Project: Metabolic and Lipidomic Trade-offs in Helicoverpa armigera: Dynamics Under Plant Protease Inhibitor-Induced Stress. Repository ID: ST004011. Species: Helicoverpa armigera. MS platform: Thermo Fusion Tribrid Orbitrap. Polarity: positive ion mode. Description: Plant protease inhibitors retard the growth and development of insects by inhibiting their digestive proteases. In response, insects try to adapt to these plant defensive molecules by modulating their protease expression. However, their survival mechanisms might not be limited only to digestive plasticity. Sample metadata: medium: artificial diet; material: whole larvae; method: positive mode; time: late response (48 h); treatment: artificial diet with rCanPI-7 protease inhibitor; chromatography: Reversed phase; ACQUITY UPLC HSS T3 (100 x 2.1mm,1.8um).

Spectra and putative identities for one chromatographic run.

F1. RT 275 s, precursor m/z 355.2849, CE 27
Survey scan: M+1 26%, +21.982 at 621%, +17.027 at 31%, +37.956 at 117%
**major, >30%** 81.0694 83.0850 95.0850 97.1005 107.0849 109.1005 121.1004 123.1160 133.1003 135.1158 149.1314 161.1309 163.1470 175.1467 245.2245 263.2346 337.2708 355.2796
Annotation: C21H38O4, seen as [M+H]+: MG 18:2.
Assigned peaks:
  81.0694: C6H9+
  83.0850: C6H11+
  95.0850: C7H11+
  97.1005: C7H13+
  107.0849: C8H11+
  109.1005: C8H13+
  121.1004: C9H13+
  123.1160: C9H15+
  133.1003: C10H13+
  135.1158: C10H15+
  149.1314: C11H17+
  161.1309: C12H17+
  163.1470: C12H19+
  175.1467: C13H19+
  245.2245: C18H29+
  263.2346: C18H31O+ (C3H8O3 lost)
  337.2708: C21H37O3+ (H2O lost)
  355.2796: precursor

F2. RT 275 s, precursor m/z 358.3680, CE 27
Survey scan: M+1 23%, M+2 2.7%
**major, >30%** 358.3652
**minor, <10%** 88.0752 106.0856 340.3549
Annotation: Ion formula C22H48NO2+; adduct and structure open. (p = 1.00).
Assigned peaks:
  340.3549: C22H46NO+ (H2O lost)
  358.3652: precursor

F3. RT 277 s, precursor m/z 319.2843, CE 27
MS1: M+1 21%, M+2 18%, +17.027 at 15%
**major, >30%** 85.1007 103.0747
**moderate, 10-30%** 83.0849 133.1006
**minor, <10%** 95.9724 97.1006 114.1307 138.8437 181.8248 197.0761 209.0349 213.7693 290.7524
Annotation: Likely formula C18H38O4 ([M+H]+, ion C18H39O4+). (p = 0.93).
Ranked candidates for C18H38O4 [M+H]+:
  1-[2-[2-(2-methoxyethoxy)ethoxy]ethoxy]undecane, CCCCCCCCCCCOCCOCCOCCOC 0.11
  something else 0.89
Assigned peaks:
  83.0849: C6H11+
  85.1007: C6H13+
  97.1006: C7H13+
  103.0747: C5H11O2+
  133.1006: C10H13+

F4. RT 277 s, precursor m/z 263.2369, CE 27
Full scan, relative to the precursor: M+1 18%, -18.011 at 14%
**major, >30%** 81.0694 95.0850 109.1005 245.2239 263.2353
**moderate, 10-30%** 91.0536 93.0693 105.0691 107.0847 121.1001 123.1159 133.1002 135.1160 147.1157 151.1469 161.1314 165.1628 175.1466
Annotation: Ion formula C18H31O+; adduct and structure open. (p = 1.00) Co-elutes with F1, which gives this ion as a fragment: possibly formed in the source.
Assigned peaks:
  81.0694: C6H9+
  91.0536: C7H7+
  93.0693: C7H9+
  95.0850: C7H11+
  105.0691: C8H9+
  107.0847: C8H11+
  109.1005: C8H13+
  121.1001: C9H13+
  123.1159: C9H15+
  133.1002: C10H13+
  135.1160: C10H15+
  147.1157: C11H15+
  151.1469: C11H19+
  161.1314: C12H17+
  165.1628: C12H21+ (C6H10O lost)
  175.1466: C13H19+ (C5H12O lost)
  245.2239: C18H29+ (H2O lost)
  263.2353: precursor

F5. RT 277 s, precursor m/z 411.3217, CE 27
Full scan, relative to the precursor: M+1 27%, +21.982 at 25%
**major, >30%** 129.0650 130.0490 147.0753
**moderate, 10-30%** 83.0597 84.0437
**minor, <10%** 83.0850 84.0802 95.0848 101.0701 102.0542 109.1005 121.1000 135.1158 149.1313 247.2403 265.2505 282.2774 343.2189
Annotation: Likely formula C23H42N2O4 ([M+H]+, ion C23H43N2O4+). Class: Carboxylic acids and derivatives. (p = 0.96).
Assigned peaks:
  83.0597: C4H7N2+
  84.0437: C4H6NO+
  84.0802: C5H10N+
  101.0701: C4H9N2O+
  129.0650: C5H9N2O2+
  130.0490: C5H8NO3+
  147.0753: C5H11N2O3+
  247.2403: C18H31+
  265.2505: C18H33O+
  282.2774: C18H36NO+

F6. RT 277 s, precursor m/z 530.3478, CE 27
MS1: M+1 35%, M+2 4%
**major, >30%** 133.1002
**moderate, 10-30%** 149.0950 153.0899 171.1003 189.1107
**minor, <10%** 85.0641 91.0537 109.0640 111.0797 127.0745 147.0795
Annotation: Ion formula C31H48NO6+; adduct and structure open. (p = 0.97).
Assigned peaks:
  111.0797: C7H11O+
  133.1002: C10H13+
  149.0950: C10H13O+
  153.0899: C9H13O2+
  171.1003: C9H15O3+
  189.1107: C9H17O4+

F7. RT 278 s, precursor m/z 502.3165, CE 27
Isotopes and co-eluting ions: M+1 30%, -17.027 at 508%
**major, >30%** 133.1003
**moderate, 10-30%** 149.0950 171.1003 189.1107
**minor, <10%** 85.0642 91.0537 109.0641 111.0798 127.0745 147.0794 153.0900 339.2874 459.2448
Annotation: Level 3: C29H40O6 | [M+NH4]+ | CCCc1ccc(C2OC(C(O)CO)C3OC(c4ccc(CCC)cc4)OC(CCC)C3O2)cc1 or isomer.
Assigned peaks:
  85.0642: C5H9O+
  91.0537: C7H7+
  109.0641: C7H9O+
  133.1003: C10H13+
  147.0794: C10H11O+
  149.0950: C10H13O+
  153.0900: C9H13O2+
  171.1003: C9H15O3+
  189.1107: C9H17O4+

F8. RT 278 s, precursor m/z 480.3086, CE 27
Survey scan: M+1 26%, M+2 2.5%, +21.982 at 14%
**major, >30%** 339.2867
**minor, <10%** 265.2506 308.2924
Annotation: Level 3: LPE 18:1 | C23H46NO7P | [M+H]+.
Assigned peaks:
  308.2924: C20H38NO+
  339.2867: C21H39O3+

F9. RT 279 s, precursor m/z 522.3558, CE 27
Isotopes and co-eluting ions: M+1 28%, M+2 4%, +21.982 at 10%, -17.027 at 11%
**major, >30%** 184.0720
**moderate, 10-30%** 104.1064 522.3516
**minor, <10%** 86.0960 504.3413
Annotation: Fragments are those of a lysophosphatidylcholine. Mass fits LPC 18:1, C26H52NO7P, as [M+H]+.
Assigned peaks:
  104.1064: C5H14NO+
  184.0720: C5H15NO4P+
  504.3413: C26H51NO6P+ (H2O lost)
  522.3516: precursor

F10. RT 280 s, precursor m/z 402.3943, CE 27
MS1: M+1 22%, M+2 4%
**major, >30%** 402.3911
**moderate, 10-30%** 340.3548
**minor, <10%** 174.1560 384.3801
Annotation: Ion formula C24H52NO3+; adduct and structure open. Class: Organonitrogen compounds. (p = 0.99).
Assigned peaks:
  340.3548: C22H46NO+ (C2H6O2 lost)
  384.3801: C24H50NO2+ (H2O lost)
  402.3911: precursor

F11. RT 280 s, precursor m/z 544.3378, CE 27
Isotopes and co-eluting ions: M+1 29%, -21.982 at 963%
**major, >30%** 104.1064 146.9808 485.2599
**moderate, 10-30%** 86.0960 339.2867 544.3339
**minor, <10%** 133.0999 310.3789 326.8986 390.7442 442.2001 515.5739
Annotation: C26H52NO7P, seen as [M+Na]+: LPC 18:1.
Assigned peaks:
  86.0960: C5H12N+
  104.1064: C5H14NO+
  146.9808: C2H5NaO4P+
  339.2867: C21H39O3+
  485.2599: C23H43NaO7P+ (C3H9N lost)
  544.3339: precursor

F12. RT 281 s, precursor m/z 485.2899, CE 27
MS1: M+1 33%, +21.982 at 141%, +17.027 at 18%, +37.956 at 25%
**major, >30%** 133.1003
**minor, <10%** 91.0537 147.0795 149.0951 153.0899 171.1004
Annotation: C29H40O6, [M+H]+: CCCc1ccc(C2OC(C(O)CO)C3OC(c4ccc(CCC)cc4)OC(CCC)C3O2)cc1 or an isomer (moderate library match).
Assigned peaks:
  91.0537: C7H7+
  133.1003: C10H13+
  147.0795: C10H11O+
  149.0951: C10H13O+
  153.0899: C9H13O2+
